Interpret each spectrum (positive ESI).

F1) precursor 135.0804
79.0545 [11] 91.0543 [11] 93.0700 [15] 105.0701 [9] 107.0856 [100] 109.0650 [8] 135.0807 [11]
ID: Ion formula C9H11O+; adduct and structure open. (p = 1.00). Retention 5.5 min.
Assigned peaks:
- m/z 135.0807 C9H11O+ (precursor)
- m/z 109.0650 C7H9O+
- m/z 107.0856 C8H11+
- m/z 105.0701 C8H9+
- m/z 93.0700 C7H9+
- m/z 91.0543 C7H7+
- m/z 79.0545 C6H7+

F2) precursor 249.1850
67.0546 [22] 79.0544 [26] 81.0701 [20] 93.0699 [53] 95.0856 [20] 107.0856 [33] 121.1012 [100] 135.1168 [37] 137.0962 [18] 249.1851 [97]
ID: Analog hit: FA 18:3;O | [M+H-H2O]+ | delta -28.0313 | -C2H4. Ion formula C16H25O2+. Treat the relationship as a lead only. Retention 5.6 min.
Assigned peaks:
- m/z 249.1851 C16H25O2+ (precursor)
- m/z 137.0962 C9H13O+
- m/z 135.1168 C10H15+
- m/z 121.1012 C9H13+
- m/z 107.0856 C8H11+
- m/z 95.0856 C7H11+
- m/z 93.0699 C7H9+
- m/z 81.0701 C6H9+
- m/z 79.0544 C6H7+
- m/z 67.0546 C5H7+

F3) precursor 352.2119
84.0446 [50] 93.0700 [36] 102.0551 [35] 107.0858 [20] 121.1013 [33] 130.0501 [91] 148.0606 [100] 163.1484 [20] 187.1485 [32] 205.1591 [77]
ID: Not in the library, but it fragments like FA 16:3 amide of glutamic acid offset by -28.0313 = -C2H4. Likely C19H29NO5, observed as [M+H]+. Most simply C2H4 fewer (chain two carbons shorter), position undetermined. Retention 5.5 min.
Assigned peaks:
- m/z 205.1591 C14H21O+
- m/z 187.1485 C14H19+
- m/z 163.1484 C12H19+
- m/z 148.0606 C5H10NO4+
- m/z 130.0501 C5H8NO3+
- m/z 121.1013 C9H13+
- m/z 107.0858 C8H11+
- m/z 102.0551 C4H8NO2+
- m/z 93.0700 C7H9+
- m/z 84.0446 C4H6NO+

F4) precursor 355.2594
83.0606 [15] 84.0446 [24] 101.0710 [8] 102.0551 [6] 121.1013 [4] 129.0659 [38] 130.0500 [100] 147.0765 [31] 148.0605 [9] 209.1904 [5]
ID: Likely formula C19H34N2O4 ([M+H]+, ion C19H35N2O4+). Likely class: Carboxylic acids and derivatives. (p = 0.97). Retention 5.5 min.
Assigned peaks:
- m/z 209.1904 C14H25O+
- m/z 148.0605 C5H10NO4+
- m/z 147.0765 C5H11N2O3+
- m/z 130.0500 C5H8NO3+
- m/z 129.0659 C5H9N2O2+
- m/z 121.1013 C9H13+
- m/z 102.0551 C4H8NO2+
- m/z 101.0710 C4H9N2O+
- m/z 84.0446 C4H6NO+
- m/z 83.0606 C4H7N2+

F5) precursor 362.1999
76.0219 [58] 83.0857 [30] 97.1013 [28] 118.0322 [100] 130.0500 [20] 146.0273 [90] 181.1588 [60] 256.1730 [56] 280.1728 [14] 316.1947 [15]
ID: Likely formula C17H31NO5S ([M+H]+, ion C17H32NO5S+). Likely class: Carboxylic acids and derivatives. (p = 0.99). Retention 5.4 min.
Assigned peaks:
- m/z 316.1947 C16H30NO3S+
- m/z 280.1728 C16H26NOS+
- m/z 256.1730 C14H26NOS+
- m/z 181.1588 C12H21O+
- m/z 146.0273 C5H8NO2S+
- m/z 130.0500 C5H8NO3+
- m/z 118.0322 C4H8NOS+
- m/z 97.1013 C7H13+
- m/z 83.0857 C6H11+
- m/z 76.0219 C2H6NS+
Chance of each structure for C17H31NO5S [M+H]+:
- CCCCCCCCCC(CC(=O)O)SCC(NC(C)=O)C(=O)O (in silico) (0.11)
- CCCCCCCCCC(O)CC(=O)SCC(NC(C)=O)C(=O)O (in silico) (0.07)
- none of these (0.82)

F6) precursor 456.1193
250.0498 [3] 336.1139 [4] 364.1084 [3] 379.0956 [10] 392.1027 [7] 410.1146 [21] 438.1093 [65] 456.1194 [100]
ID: Likely formula C25H17N3O6 ([M+H]+, ion C25H18N3O6+). (p = 0.76). Retention 5.5 min.
Assigned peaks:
- m/z 456.1194 C25H18N3O6+ (precursor)
- m/z 438.1093 C25H16N3O5+
- m/z 410.1146 C24H16N3O4+
- m/z 392.1027 C24H14N3O3+
- m/z 379.0956 C23H13N3O3+•
- m/z 364.1084 C23H14N3O2+
- m/z 336.1139 C22H14N3O+
- m/z 250.0498 C15H8NO3+

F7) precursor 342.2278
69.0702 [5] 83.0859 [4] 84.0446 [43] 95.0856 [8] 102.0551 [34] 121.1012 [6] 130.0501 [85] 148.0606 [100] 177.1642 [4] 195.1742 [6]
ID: Ion formula C18H32NO5+; adduct and structure open. Likely class: Carboxylic acids and derivatives. (p = 1.00). Retention 5.5 min.
Assigned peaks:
- m/z 195.1742 C13H23O+
- m/z 177.1642 C13H21+
- m/z 148.0606 C5H10NO4+
- m/z 130.0501 C5H8NO3+
- m/z 121.1012 C9H13+
- m/z 102.0551 C4H8NO2+
- m/z 95.0856 C7H11+
- m/z 84.0446 C4H6NO+
- m/z 83.0859 C6H11+
- m/z 69.0702 C5H9+

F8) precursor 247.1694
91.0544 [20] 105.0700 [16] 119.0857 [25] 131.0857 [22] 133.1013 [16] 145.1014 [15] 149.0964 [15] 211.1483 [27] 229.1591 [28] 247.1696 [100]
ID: Ion formula C16H23O2+; adduct and structure open. (p = 1.00). Retention 5.4 min.
Assigned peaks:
- m/z 247.1696 C16H23O2+ (precursor)
- m/z 229.1591 C16H21O+
- m/z 211.1483 C16H19+
- m/z 149.0964 C10H13O+
- m/z 145.1014 C11H13+
- m/z 133.1013 C10H13+
- m/z 131.0857 C10H11+
- m/z 119.0857 C9H11+
- m/z 105.0700 C8H9+
- m/z 91.0544 C7H7+

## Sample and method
Species named by the depositors: Bacteria
Acquired on: Q Exactive
Strain: JB182
Dataset: Cheese culture extracts 20190516
Repository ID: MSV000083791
